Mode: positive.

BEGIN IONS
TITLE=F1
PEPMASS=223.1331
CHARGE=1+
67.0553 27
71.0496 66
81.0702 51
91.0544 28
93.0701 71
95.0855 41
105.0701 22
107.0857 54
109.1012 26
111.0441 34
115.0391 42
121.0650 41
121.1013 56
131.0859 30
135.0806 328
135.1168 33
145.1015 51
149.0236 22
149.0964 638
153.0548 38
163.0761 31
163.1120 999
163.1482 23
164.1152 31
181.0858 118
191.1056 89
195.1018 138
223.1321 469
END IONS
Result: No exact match. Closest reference: Methyl jasmonate, CCC=CCC1C(=O)CCC1CC(=O)OC ([M+H-H2O]+ 207.1380), shifted by +15.9949 (+O). That gives C13H19O3+. Treat the relationship as a lead only. RT = 4.0 min.
Peaks:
  67.0553 = C5H7+
  81.0702 = C6H9+
  91.0544 = C7H7+
  93.0701 = C7H9+
  105.0701 = C8H9+
  107.0857 = C8H11+
  121.0650 = C8H9O+
  131.0859 = C10H11+
  135.0806 = C9H11O+
  149.0964 = C10H13O+
  163.1120 = C11H15O+
  181.0858 = C10H13O3+
  223.1321 = C13H19O3+ (precursor)

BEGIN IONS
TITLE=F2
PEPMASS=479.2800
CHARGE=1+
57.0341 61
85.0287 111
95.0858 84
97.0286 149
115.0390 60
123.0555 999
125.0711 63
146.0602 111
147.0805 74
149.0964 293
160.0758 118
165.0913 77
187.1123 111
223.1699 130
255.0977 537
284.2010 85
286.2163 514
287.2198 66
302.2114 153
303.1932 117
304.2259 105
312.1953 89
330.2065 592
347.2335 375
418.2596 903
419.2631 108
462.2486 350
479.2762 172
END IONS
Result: Ion formula C25H39N2O7+; adduct and structure open. RT = 4.0 min.
Peaks:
  57.0341 = C3H5O+
  85.0287 = C4H5O2+
  95.0858 = C7H11+
  97.0286 = C5H5O2+
  115.0390 = C5H7O3+
  123.0555 = C6H7N2O+
  125.0711 = C6H9N2O+
  146.0602 = C9H8NO+
  147.0805 = C10H11O+
  149.0964 = C10H13O+
  160.0758 = C10H10NO+
  165.0913 = C10H13O2+
  187.1123 = C13H15O+
  223.1699 = C14H23O2+
  255.0977 = C11H15N2O5+
  284.2010 = C19H26NO+
  286.2163 = C19H28NO+
  302.2114 = C19H28NO2+
  303.1932 = C14H27N2O5+
  304.2259 = C19H30NO2+
  312.1953 = C20H26NO2+
  330.2065 = C20H28NO3+
  347.2335 = C20H31N2O3+
  418.2596 = C24H36NO5+
  462.2486 = C25H36NO7+
  479.2762 = C25H39N2O7+ (precursor)

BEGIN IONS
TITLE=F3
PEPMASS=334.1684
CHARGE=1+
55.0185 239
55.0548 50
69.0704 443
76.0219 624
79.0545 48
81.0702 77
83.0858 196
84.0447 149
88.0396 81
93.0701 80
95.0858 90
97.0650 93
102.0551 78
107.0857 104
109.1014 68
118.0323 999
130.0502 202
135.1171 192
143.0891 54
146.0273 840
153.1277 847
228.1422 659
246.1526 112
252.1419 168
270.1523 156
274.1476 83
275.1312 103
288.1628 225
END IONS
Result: C15H28NO5S+; most likely C15H27NO5S as [M+H]+. No structure assigned. RT = 4.1 min.
Peaks:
  55.0185 = C3H3O+
  55.0548 = C4H7+
  69.0704 = C5H9+
  76.0219 = C2H6NS+
  79.0545 = C6H7+
  81.0702 = C6H9+
  83.0858 = C6H11+
  84.0447 = C4H6NO+
  88.0396 = C3H6NO2+
  93.0701 = C7H9+
  95.0858 = C7H11+
  97.0650 = C6H9O+
  102.0551 = C4H8NO2+
  107.0857 = C8H11+
  109.1014 = C8H13+
  118.0323 = C4H8NOS+
  130.0502 = C5H8NO3+
  135.1171 = C10H15+
  143.0891 = C8H15S+
  146.0273 = C5H8NO2S+
  153.1277 = C10H17O+
  228.1422 = C12H22NOS+
  246.1526 = C12H24NO2S+
  252.1419 = C14H22NOS+
  270.1523 = C14H24NO2S+
  274.1476 = C13H24NO3S+
  275.1312 = C13H23O4S+
  288.1628 = C14H26NO3S+
Chance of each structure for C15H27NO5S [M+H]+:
  11% CCCCCCCC(CC(=O)O)SCC(NC(C)=O)C(=O)O (in silico)
  4% CCCCCCCC(O)CC(=O)SCC(NC(C)=O)C(=O)O (in silico)
  85% not listed

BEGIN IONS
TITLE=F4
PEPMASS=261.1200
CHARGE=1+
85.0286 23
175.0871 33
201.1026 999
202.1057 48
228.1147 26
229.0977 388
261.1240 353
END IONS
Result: Unassigned. RT = 4.1 min

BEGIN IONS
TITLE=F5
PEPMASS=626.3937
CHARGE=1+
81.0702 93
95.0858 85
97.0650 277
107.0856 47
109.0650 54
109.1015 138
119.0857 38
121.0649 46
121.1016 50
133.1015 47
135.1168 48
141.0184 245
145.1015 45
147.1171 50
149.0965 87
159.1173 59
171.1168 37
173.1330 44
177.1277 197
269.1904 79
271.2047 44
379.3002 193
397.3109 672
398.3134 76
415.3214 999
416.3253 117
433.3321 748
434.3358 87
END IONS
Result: C33H56NO10+; most likely C33H52O10 as [M+NH4]+. No structure assigned. RT = 4.1 min.
Peaks:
  81.0702 = C6H9+
  95.0858 = C7H11+
  97.0650 = C6H9O+
  107.0856 = C8H11+
  109.0650 = C7H9O+
  109.1015 = C8H13+
  121.0649 = C8H9O+
  121.1016 = C9H13+
  133.1015 = C10H13+
  135.1168 = C10H15+
  141.0184 = C6H5O4+
  145.1015 = C11H13+
  147.1171 = C11H15+
  149.0965 = C10H13O+
  159.1173 = C12H15+
  173.1330 = C13H17+
  177.1277 = C12H17O+
  269.1904 = C19H25O+
  271.2047 = C19H27O+
  397.3109 = C27H41O2+
  415.3214 = C27H43O3+
  433.3321 = C27H45O4+

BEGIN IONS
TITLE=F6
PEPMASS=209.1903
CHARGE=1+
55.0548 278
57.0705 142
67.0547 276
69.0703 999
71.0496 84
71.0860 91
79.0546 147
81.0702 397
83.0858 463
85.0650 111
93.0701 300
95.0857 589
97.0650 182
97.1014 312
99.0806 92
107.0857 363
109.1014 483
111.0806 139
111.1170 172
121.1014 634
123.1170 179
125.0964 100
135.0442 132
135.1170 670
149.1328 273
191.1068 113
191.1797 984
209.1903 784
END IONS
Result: Ion formula C14H25O+; adduct and structure open. RT = 4.1 min.
Peaks:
  55.0548 = C4H7+
  57.0705 = C4H9+
  67.0547 = C5H7+
  69.0703 = C5H9+
  71.0496 = C4H7O+
  71.0860 = C5H11+
  79.0546 = C6H7+
  81.0702 = C6H9+
  83.0858 = C6H11+
  85.0650 = C5H9O+
  93.0701 = C7H9+
  95.0857 = C7H11+
  97.0650 = C6H9O+
  97.1014 = C7H13+
  99.0806 = C6H11O+
  107.0857 = C8H11+
  109.1014 = C8H13+
  111.0806 = C7H11O+
  111.1170 = C8H15+
  121.1014 = C9H13+
  123.1170 = C9H15+
  125.0964 = C8H13O+
  135.1170 = C10H15+
  149.1328 = C11H17+
  191.1797 = C14H23+
  209.1903 = C14H25O+ (precursor)

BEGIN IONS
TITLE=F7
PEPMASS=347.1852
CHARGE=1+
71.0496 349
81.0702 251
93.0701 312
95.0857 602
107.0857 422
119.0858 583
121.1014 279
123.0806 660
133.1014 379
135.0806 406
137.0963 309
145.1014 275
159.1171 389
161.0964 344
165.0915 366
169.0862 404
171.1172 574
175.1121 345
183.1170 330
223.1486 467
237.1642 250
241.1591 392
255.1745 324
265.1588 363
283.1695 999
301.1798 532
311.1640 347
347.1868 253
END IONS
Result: Ion formula C20H27O5+; adduct and structure open. RT = 4.1 min.
Peaks:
  71.0496 = C4H7O+
  81.0702 = C6H9+
  93.0701 = C7H9+
  95.0857 = C7H11+
  107.0857 = C8H11+
  119.0858 = C9H11+
  121.1014 = C9H13+
  123.0806 = C8H11O+
  133.1014 = C10H13+
  135.0806 = C9H11O+
  137.0963 = C9H13O+
  145.1014 = C11H13+
  159.1171 = C12H15+
  161.0964 = C11H13O+
  165.0915 = C10H13O2+
  169.0862 = C9H13O3+
  171.1172 = C13H15+
  175.1121 = C12H15O+
  183.1170 = C14H15+
  223.1486 = C17H19+
  237.1642 = C18H21+
  241.1591 = C17H21O+
  255.1745 = C18H23O+
  265.1588 = C19H21O+
  283.1695 = C19H23O2+
  301.1798 = C19H25O3+
  311.1640 = C20H23O3+
  347.1868 = C20H27O5+ (precursor)

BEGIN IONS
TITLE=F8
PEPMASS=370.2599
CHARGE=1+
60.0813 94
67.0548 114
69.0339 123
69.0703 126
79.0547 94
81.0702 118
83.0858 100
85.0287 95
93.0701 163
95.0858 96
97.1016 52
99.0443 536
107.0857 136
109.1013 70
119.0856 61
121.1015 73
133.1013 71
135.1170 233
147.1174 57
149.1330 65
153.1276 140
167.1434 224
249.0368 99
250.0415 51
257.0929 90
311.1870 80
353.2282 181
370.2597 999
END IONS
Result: Ion formula C20H36NO5+; adduct and structure open. RT = 4.1 min.
Peaks:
  60.0813 = C3H10N+
  67.0548 = C5H7+
  69.0339 = C4H5O+
  69.0703 = C5H9+
  79.0547 = C6H7+
  81.0702 = C6H9+
  83.0858 = C6H11+
  85.0287 = C4H5O2+
  93.0701 = C7H9+
  95.0858 = C7H11+
  97.1016 = C7H13+
  99.0443 = C5H7O2+
  107.0857 = C8H11+
  109.1013 = C8H13+
  119.0856 = C9H11+
  121.1015 = C9H13+
  133.1013 = C10H13+
  135.1170 = C10H15+
  147.1174 = C11H15+
  149.1330 = C11H17+
  153.1276 = C10H17O+
  167.1434 = C11H19O+
  311.1870 = C17H27O5+
  370.2597 = C20H36NO5+ (precursor)

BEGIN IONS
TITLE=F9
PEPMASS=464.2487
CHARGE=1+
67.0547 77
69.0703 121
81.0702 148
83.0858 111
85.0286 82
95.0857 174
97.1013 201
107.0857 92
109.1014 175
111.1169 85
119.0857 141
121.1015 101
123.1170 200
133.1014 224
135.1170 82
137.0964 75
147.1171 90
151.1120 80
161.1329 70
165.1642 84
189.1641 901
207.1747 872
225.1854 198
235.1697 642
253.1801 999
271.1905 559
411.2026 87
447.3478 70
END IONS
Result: C21H38NO10+; most likely C21H34O10 as [M+NH4]+. No structure assigned. RT = 4.1 min.
Peaks:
  67.0547 = C5H7+
  69.0703 = C5H9+
  81.0702 = C6H9+
  83.0858 = C6H11+
  85.0286 = C4H5O2+
  95.0857 = C7H11+
  97.1013 = C7H13+
  107.0857 = C8H11+
  109.1014 = C8H13+
  111.1169 = C8H15+
  119.0857 = C9H11+
  121.1015 = C9H13+
  123.1170 = C9H15+
  133.1014 = C10H13+
  135.1170 = C10H15+
  137.0964 = C9H13O+
  147.1171 = C11H15+
  151.1120 = C10H15O+
  161.1329 = C12H17+
  165.1642 = C12H21+
  189.1641 = C14H21+
  207.1747 = C14H23O+
  225.1854 = C14H25O2+
  235.1697 = C15H23O2+
  253.1801 = C15H25O3+
  271.1905 = C15H27O4+
  411.2026 = C21H31O8+

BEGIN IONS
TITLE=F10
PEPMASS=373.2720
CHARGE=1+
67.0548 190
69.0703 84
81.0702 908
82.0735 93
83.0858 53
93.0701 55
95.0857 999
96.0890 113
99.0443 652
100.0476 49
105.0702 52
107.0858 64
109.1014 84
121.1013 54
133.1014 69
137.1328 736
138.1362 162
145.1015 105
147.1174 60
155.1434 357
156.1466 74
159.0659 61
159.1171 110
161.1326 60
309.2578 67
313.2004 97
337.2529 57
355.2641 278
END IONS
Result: Ion formula C24H37O3+; adduct and structure open. RT = 4.2 min.
Peaks:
  67.0548 = C5H7+
  69.0703 = C5H9+
  81.0702 = C6H9+
  83.0858 = C6H11+
  93.0701 = C7H9+
  95.0857 = C7H11+
  99.0443 = C5H7O2+
  105.0702 = C8H9+
  107.0858 = C8H11+
  109.1014 = C8H13+
  121.1013 = C9H13+
  133.1014 = C10H13+
  137.1328 = C10H17+
  145.1015 = C11H13+
  147.1174 = C11H15+
  155.1434 = C10H19O+
  159.1171 = C12H15+
  161.1326 = C12H17+
  309.2578 = C23H33+
  337.2529 = C24H33O+
  355.2641 = C24H35O2+

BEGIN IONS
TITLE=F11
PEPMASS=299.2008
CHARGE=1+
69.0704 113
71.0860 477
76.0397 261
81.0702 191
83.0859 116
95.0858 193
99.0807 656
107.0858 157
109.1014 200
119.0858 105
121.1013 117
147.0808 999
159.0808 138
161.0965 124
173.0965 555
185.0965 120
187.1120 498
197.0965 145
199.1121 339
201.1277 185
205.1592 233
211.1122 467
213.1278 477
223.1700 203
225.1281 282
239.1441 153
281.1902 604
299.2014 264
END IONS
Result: Ion formula C20H27O2+; adduct and structure open. RT = 4.2 min.
Peaks:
  69.0704 = C5H9+
  71.0860 = C5H11+
  81.0702 = C6H9+
  83.0859 = C6H11+
  95.0858 = C7H11+
  99.0807 = C6H11O+
  107.0858 = C8H11+
  109.1014 = C8H13+
  119.0858 = C9H11+
  121.1013 = C9H13+
  147.0808 = C10H11O+
  159.0808 = C11H11O+
  161.0965 = C11H13O+
  173.0965 = C12H13O+
  185.0965 = C13H13O+
  187.1120 = C13H15O+
  197.0965 = C14H13O+
  199.1121 = C14H15O+
  201.1277 = C14H17O+
  205.1592 = C14H21O+
  211.1122 = C15H15O+
  213.1278 = C15H17O+
  223.1700 = C14H23O2+
  225.1281 = C16H17O+
  239.1441 = C17H19O+
  281.1902 = C20H25O+
  299.2014 = C20H27O2+ (precursor)

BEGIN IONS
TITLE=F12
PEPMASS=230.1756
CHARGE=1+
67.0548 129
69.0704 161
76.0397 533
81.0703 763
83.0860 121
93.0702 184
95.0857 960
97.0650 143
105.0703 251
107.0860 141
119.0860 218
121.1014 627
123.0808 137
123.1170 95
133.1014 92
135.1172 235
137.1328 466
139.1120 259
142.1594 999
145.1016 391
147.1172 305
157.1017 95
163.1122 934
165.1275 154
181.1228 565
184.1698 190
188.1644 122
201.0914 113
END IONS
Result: Ion formula C12H24NO3+; adduct and structure open. RT = 4.2 min.
Peaks:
  67.0548 = C5H7+
  69.0704 = C5H9+
  81.0703 = C6H9+
  83.0860 = C6H11+
  93.0702 = C7H9+
  95.0857 = C7H11+
  97.0650 = C6H9O+
  105.0703 = C8H9+
  107.0860 = C8H11+
  119.0860 = C9H11+
  121.1014 = C9H13+
  123.0808 = C8H11O+
  123.1170 = C9H15+
  133.1014 = C10H13+
  135.1172 = C10H15+
  137.1328 = C10H17+
  139.1120 = C9H15O+
  145.1016 = C11H13+
  147.1172 = C11H15+
  163.1122 = C11H15O+
  165.1275 = C11H17O+
  181.1228 = C11H17O2+
  184.1698 = C11H22NO+
  188.1644 = C10H22NO2+

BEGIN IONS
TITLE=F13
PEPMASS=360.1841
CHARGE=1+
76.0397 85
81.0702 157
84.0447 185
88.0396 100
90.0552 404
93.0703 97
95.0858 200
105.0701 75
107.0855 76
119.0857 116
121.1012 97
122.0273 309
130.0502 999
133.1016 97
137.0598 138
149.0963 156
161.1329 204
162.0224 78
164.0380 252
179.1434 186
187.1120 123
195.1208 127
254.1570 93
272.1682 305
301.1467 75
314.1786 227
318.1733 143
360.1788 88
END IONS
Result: C17H30NO5S+; most likely C17H29NO5S as [M+H]+. No structure assigned. Likely class: Carboxylic acids and derivatives. RT = 4.2 min.
Peaks:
  76.0397 = C2H6NO2+
  81.0702 = C6H9+
  84.0447 = C4H6NO+
  88.0396 = C3H6NO2+
  90.0552 = C3H8NO2+
  93.0703 = C7H9+
  95.0858 = C7H11+
  105.0701 = C8H9+
  107.0855 = C8H11+
  119.0857 = C9H11+
  121.1012 = C9H13+
  122.0273 = C3H8NO2S+
  130.0502 = C5H8NO3+
  133.1016 = C10H13+
  137.0598 = C8H9O2+
  149.0963 = C10H13O+
  161.1329 = C12H17+
  162.0224 = C5H8NO3S+
  164.0380 = C5H10NO3S+
  179.1434 = C12H19O+
  187.1120 = C13H15O+
  195.1208 = C12H19S+
  254.1570 = C14H24NOS+
  272.1682 = C14H26NO2S+
  301.1467 = C15H25O4S+
  314.1786 = C16H28NO3S+
  318.1733 = C15H28NO4S+

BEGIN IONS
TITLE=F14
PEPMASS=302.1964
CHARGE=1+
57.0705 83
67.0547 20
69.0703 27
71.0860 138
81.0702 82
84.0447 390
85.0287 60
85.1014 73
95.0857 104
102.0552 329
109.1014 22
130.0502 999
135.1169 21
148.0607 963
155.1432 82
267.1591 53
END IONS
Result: C15H27NO5, seen as [M+H]+. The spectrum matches Glu-C10:0, CCCCCCCCCC(=O)NC(CCC(=O)O)C(=O)O (MSI level 2). RT = 4.2 min.
Peaks:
  57.0705 = C4H9+ (piece *CCCC)
  67.0547 = C5H7+
  69.0703 = C5H9+
  71.0860 = C5H11+ (piece *CCCCC)
  81.0702 = C6H9+
  84.0447 = C4H6NO+
  85.1014 = C6H13+ (piece *CCCCCC)
  95.0857 = C7H11+
  102.0552 = C4H8NO2+
  130.0502 = C5H8NO3+
  148.0607 = C5H10NO4+ (piece *NC(CCC(=O)O)C(=O)O)
  155.1432 = C10H19O+ (piece *C(=O)CCCCCCCCC)

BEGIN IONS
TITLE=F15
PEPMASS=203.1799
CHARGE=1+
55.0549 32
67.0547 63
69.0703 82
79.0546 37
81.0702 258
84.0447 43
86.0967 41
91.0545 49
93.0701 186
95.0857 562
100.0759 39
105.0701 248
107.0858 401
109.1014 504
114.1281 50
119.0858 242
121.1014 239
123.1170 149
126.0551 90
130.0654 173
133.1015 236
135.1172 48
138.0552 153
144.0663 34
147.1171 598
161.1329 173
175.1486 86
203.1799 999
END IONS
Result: Ion formula C15H23+; adduct and structure open. RT = 4.2 min.
Peaks:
  55.0549 = C4H7+
  67.0547 = C5H7+
  69.0703 = C5H9+
  79.0546 = C6H7+
  81.0702 = C6H9+
  91.0545 = C7H7+
  93.0701 = C7H9+
  95.0857 = C7H11+
  105.0701 = C8H9+
  107.0858 = C8H11+
  109.1014 = C8H13+
  119.0858 = C9H11+
  121.1014 = C9H13+
  123.1170 = C9H15+
  133.1015 = C10H13+
  135.1172 = C10H15+
  147.1171 = C11H15+
  161.1329 = C12H17+
  175.1486 = C13H19+
  203.1799 = C15H23+ (precursor)

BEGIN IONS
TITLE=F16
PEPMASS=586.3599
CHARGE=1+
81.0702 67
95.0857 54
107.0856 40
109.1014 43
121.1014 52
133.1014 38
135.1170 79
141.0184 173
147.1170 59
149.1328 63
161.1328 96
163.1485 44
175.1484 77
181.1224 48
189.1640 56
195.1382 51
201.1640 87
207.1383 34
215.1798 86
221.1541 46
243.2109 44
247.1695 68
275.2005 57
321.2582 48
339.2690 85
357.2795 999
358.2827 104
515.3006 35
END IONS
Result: C30H52NO10+; most likely C30H48O10 as [M+NH4]+. No structure assigned. RT = 4.2 min.
Peaks:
  81.0702 = C6H9+
  95.0857 = C7H11+
  107.0856 = C8H11+
  109.1014 = C8H13+
  121.1014 = C9H13+
  135.1170 = C10H15+
  141.0184 = C6H5O4+
  147.1170 = C11H15+
  149.1328 = C11H17+
  161.1328 = C12H17+
  163.1485 = C12H19+
  175.1484 = C13H19+
  181.1224 = C11H17O2+
  189.1640 = C14H21+
  195.1382 = C12H19O2+
  201.1640 = C15H21+
  215.1798 = C16H23+
  221.1541 = C14H21O2+
  243.2109 = C18H27+
  247.1695 = C16H23O2+
  275.2005 = C18H27O2+
  321.2582 = C24H33+
  357.2795 = C24H37O2+
Chance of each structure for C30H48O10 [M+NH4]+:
  14% CC(CCC(=O)O)C1CCC2C3C(O)CC4CC(OC5OC(C(=O)O)C(O)C(O)C5O)CCC4(C)C3CCC12C
  11% chenodeoxycholoyl-24-O-(beta-glucuronate), CC(CCC(=O)OC1OC(C(=O)O)C(O)C(O)C1O)C1CCC2C3C(O)CC4CC(O)CCC4(C)C3CCC12C
  6% hyodeoxycholate 6-O-(beta-glucuronate), CC(CCC(=O)O)C1CCC2C3CC(OC4OC(C(=O)O)C(O)C(O)C4O)C4CC(O)CCC4(C)C3CCC12C
  5% deoxycholic acid 3-glucuronide, CC(CCC(=O)O)C1CCC2C3CCC4CC(OC5OC(C(=O)O)C(O)C(O)C5O)CCC4(C)C3CC(O)C12C
  64% not listed

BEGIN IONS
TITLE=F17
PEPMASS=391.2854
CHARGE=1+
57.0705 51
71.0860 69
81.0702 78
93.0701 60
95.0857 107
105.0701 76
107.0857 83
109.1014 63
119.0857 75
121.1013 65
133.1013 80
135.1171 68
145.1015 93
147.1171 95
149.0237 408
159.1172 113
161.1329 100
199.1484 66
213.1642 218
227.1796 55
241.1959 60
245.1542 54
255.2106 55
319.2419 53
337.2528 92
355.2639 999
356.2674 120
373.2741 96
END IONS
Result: Putatively cholic acid (C24H40O5, [M+H-H2O]+): CC(CCC(=O)O)C1CCC2C3C(O)CC4CC(O)CCC4(C)C3CC(O)C12C. RT = 4.3 min.
Peaks:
  71.0860 = C5H11+
  81.0702 = C6H9+
  93.0701 = C7H9+
  95.0857 = C7H11+
  105.0701 = C8H9+
  107.0857 = C8H11+
  109.1014 = C8H13+
  119.0857 = C9H11+
  121.1013 = C9H13+
  133.1013 = C10H13+
  135.1171 = C10H15+
  145.1015 = C11H13+
  147.1171 = C11H15+
  149.0237 = C8H5O3+
  159.1172 = C12H15+
  161.1329 = C12H17+
  199.1484 = C15H19+
  213.1642 = C16H21+
  227.1796 = C17H23+
  241.1959 = C18H25+
  245.1542 = C16H21O2+
  319.2419 = C24H31+
  337.2528 = C24H33O+
  355.2639 = C24H35O2+
  373.2741 = C24H37O3+

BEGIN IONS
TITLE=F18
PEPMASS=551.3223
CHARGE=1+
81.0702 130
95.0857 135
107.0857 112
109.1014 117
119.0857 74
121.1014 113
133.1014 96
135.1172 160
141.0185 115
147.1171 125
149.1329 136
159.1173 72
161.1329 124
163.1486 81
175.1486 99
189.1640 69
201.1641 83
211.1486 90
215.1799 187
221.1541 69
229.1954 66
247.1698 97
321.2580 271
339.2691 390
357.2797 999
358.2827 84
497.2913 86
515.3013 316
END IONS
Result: Ion formula C30H47O9+; adduct and structure open. RT = 4.3 min.
Peaks:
  81.0702 = C6H9+
  95.0857 = C7H11+
  107.0857 = C8H11+
  109.1014 = C8H13+
  119.0857 = C9H11+
  121.1014 = C9H13+
  133.1014 = C10H13+
  135.1172 = C10H15+
  141.0185 = C6H5O4+
  147.1171 = C11H15+
  149.1329 = C11H17+
  159.1173 = C12H15+
  161.1329 = C12H17+
  163.1486 = C12H19+
  175.1486 = C13H19+
  189.1640 = C14H21+
  201.1641 = C15H21+
  211.1486 = C16H19+
  215.1799 = C16H23+
  221.1541 = C14H21O2+
  229.1954 = C17H25+
  247.1698 = C16H23O2+
  321.2580 = C24H33+
  339.2691 = C24H35O+
  357.2797 = C24H37O2+
  497.2913 = C30H41O6+
  515.3013 = C30H43O7+

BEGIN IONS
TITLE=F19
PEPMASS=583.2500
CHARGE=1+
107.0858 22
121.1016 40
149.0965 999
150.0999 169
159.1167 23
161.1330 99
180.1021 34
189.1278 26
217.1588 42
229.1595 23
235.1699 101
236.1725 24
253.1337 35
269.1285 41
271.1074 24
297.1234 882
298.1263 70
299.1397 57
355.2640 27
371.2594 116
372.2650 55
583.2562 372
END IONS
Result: No annotation. RT = 4.3 min

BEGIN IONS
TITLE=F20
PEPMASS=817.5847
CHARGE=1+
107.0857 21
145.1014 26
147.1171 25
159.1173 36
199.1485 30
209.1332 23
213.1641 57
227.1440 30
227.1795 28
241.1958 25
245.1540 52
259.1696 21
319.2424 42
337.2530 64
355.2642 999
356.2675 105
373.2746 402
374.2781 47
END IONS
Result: Ion formula C48H81O10+; adduct and structure open. RT = 4.3 min.
Peaks:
  213.1641 = C16H21+
  245.1540 = C16H21O2+
  319.2424 = C24H31+
  337.2530 = C24H33O+
  355.2642 = C24H35O2+
  373.2746 = C24H37O3+
Chance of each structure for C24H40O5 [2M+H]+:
  30% cholic acid, CC(CCC(=O)O)C1CCC2C3C(O)CC4CC(O)CCC4(C)C3CC(O)C12C
  70% not listed

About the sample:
Species: Homo sapiens
MS platform: Q Exactive
Preparation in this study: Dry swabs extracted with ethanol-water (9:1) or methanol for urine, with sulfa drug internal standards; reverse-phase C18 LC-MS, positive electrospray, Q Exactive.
Material: urine
Method: C18 positive ESI, Q Exactive
Extract: methanol
Clinical group: healthy
Study: Amerindians UrbanizationGradient
